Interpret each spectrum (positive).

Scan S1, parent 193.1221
(133.1010 1.00) [C10H13+ loss of C2H4O2] (193.1221 0.81) [C12H17O2+ precursor] (175.1116 0.46) [C12H15O+ loss of H2O] (147.1166 0.41) [C11H15+ loss of CH2O2] (121.1010 0.40) [C9H13+ loss of C3H4O2] (91.0542 0.35) [C7H7+] (105.0698 0.26) [C8H9+ loss of C4H8O2] (93.0698 0.25) [C7H9+] (157.1012 0.24) [C12H13+ loss of 2 H2O] (119.0854 0.24) [C9H11+ loss of C3H6O2]
Result: The ion is C12H17O2+. RT 5.3 min.

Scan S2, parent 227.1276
(227.1275 1.00) [C12H19O4+ precursor] (125.0960 0.59) [C8H13O+] (97.1011 0.46) [C7H13+] (189.1118 0.28) [C9H17O4+ loss of C3H2] (67.0545 0.20) [C5H7+] (107.0854 0.18) [C8H11+] (55.0547 0.17) [C4H7+] (109.1011 0.13) [C8H13+] (83.0856 0.12) [C6H11+] (79.0543 0.10) [C6H7+]
Result: The ion is C12H19O4+. RT 5.5 min.

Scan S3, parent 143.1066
(73.0286 1.00) [C3H5O2+ loss of C5H10] (55.0183 0.13) [C3H3O+ loss of C5H12O] (71.0494 0.12) [C4H7O+ loss of C4H8O] (128.0619 0.07) (107.0854 0.06) [C8H11+ loss of 2 H2O] (85.0648 0.06) [C5H9O+ loss of C3H6O] (55.0547 0.06) [C4H7+ loss of C4H8O2] (143.1064 0.05) [C8H15O2+ precursor] (125.0960 0.04) [C8H13O+ loss of H2O]
Result: The ion is C8H15O2+. RT 4.7 min.

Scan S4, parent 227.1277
(227.1272 1.00) [C12H19O4+ precursor] (125.0961 0.59) [C8H13O+] (97.1012 0.45) [C7H13+] (189.1120 0.28) [C9H17O4+ loss of C3H2] (109.1011 0.24) [C8H13+] (107.0855 0.20) [C8H11+] (67.0546 0.19) [C5H7+] (55.0547 0.14) [C4H7+] (79.0544 0.13) [C6H7+] (83.0855 0.12) [C6H11+]
Result: The ion is C12H19O4+. RT 4.8 min.

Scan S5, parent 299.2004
(299.2001 1.00) [C20H27O2+ precursor] (171.1167 0.24) [C13H15+] (281.1898 0.22) [C20H25O+ loss of H2O] (157.1012 0.21) [C12H13+] (185.1323 0.20) [C14H17+] (129.0698 0.19) [C10H9+] (145.1011 0.17) [C11H13+] (143.0856 0.17) [C11H11+] (197.1326 0.15) [C15H17+] (263.1795 0.14) [C20H23+ loss of 2 H2O]
Result: The ion is C20H27O2+. RT 5.3 min.

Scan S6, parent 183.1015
(165.0909 1.00) [C10H13O2+ loss of H2O] (183.1013 0.50) [C10H15O3+ precursor] (99.0440 0.12) [C5H7O2+ loss of C5H8O] (125.0595 0.10) [C7H9O2+ loss of C3H6O] (95.0854 0.09) [C7H11+ loss of C3H4O3] (137.0958 0.09) [C9H13O+ loss of CH2O2] (123.0804 0.09) [C8H11O+ loss of C2H4O2] (81.0336 0.09) [C5H5O+] (97.0648 0.07) [C6H9O+ loss of C4H6O2] (95.0491 0.06) [C6H7O+ loss of C4H8O2]
Result: The ion is C10H15O3+. RT 5.0 min.

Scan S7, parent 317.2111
(317.2097 1.00) [C20H29O3+ precursor] (299.2005 0.30) [C20H27O2+ loss of H2O] (105.0699 0.23) [C8H9+] (95.0855 0.22) [C7H11+] (109.1010 0.21) [C8H13+] (81.0700 0.21) [C6H9+] (67.0546 0.20) [C5H7+] (133.1009 0.19) [C10H13+] (119.0853 0.19) [C9H11+] (107.0853 0.18) [C8H11+]
Result: The ion is C20H29O3+. RT 5.4 min.
Structure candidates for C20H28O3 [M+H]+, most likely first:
  hydroxyretinoate, CC(C=CC1=C(C)C(O)CCC1(C)C)=CC=CC(C)=CC(=O)O, p=17%
  CC(C)c1ccc2c(c1)C(O)CC1C(C)(C(=O)O)CCCC21C, p=7%
  CCC=CC=COC=CC=CCC=CCC=CCCCC(=O)O, p=7%
  CCC=CCC=CC=CC=CC1OC(=O)CCCC=CCC1O, p=6%
  not listed, p=63%

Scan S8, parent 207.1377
(147.1167 1.00) [C11H15+ loss of C2H4O2] (93.0699 0.91) [C7H9+] (207.1379 0.44) [C13H19O2+ precursor] (171.1167 0.32) [C13H15+ loss of 2 H2O] (91.0542 0.28) [C7H7+] (79.0544 0.27) [C6H7+] (189.1272 0.24) [C13H17O+ loss of H2O] (105.0698 0.20) [C8H9+] (119.0854 0.16) [C9H11+ loss of C4H8O2] (67.0545 0.14) [C5H7+]
Result: The ion is C13H19O2+. RT 4.9 min.

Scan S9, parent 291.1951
(291.1948 1.00) [C18H27O3+ precursor] (273.1845 0.79) [C18H25O2+ loss of H2O] (175.1116 0.64) [C12H15O+] (105.0697 0.33) [C8H9+] (85.0648 0.33) [C5H9O+] (145.1011 0.33) [C11H13+] (107.0854 0.33) [C8H11+] (163.1114 0.32) [C11H15O+] (119.0855 0.31) [C9H11+] (93.0698 0.31) [C7H9+]
Result: The ion is C18H27O3+. RT 5.7 min.
Structure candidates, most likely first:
  6-[2-oxo-5-(3-oxohept-1-enyl)cyclopentyl]hexanoic acid, CCCCC(=O)C=CC1CCC(=O)C1CCCCCC(=O)O as [M+H-H2O]+, p=7%
  CCC=CCC1C(=O)C=CC1=CCCCCCCC(=O)O as [M+H]+, p=3%
  not listed, p=90%

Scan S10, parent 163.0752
(105.0334 1.00) [C7H5O+ loss of C3H6O] (163.0751 0.25) [C10H11O2+ precursor] (107.0854 0.05) [C8H11+ loss of C2O2]
Result: The ion is C10H11O2+. RT 4.8 min.

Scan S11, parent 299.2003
(299.2004 1.00) [C20H27O2+ precursor] (281.1898 0.27) [C20H25O+ loss of H2O] (171.1167 0.23) [C13H15+] (157.1011 0.22) [C12H13+] (129.0697 0.21) [C10H9+] (143.0855 0.20) [C11H11+] (187.1116 0.20) [C13H15O+] (169.1010 0.18) [C13H13+] (229.1224 0.17) [C15H17O2+ loss of C5H10] (183.1167 0.16) [C14H15+]
Result: The ion is C20H27O2+. RT 5.6 min.

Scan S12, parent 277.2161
(277.2160 1.00) [C18H29O2+ precursor] (133.0646 0.64) [C9H9O+] (93.0698 0.53) [C7H9+] (107.0854 0.40) [C8H11+] (81.0700 0.38) [C6H9+] (121.1012 0.37) [C9H13+] (135.1169 0.32) [C10H15+] (67.0544 0.28) [C5H7+] (95.0855 0.26) [C7H11+] (133.1010 0.25) [C10H13+]
Result: The ion is C18H29O2+. RT 5.6 min.

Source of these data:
Source given for the study: environmental samples
MS platform: Q Exactive
Study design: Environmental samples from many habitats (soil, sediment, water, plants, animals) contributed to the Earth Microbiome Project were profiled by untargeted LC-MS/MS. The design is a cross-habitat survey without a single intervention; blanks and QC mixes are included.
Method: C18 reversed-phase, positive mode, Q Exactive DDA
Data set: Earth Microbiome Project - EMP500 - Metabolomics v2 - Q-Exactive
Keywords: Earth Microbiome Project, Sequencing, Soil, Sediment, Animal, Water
